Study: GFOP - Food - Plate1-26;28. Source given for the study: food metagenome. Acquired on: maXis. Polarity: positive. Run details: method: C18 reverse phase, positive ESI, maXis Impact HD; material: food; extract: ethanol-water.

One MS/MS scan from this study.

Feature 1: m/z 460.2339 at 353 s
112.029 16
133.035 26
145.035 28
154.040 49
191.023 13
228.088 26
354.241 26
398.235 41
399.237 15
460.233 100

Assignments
1 (460.2339): Unassigned.
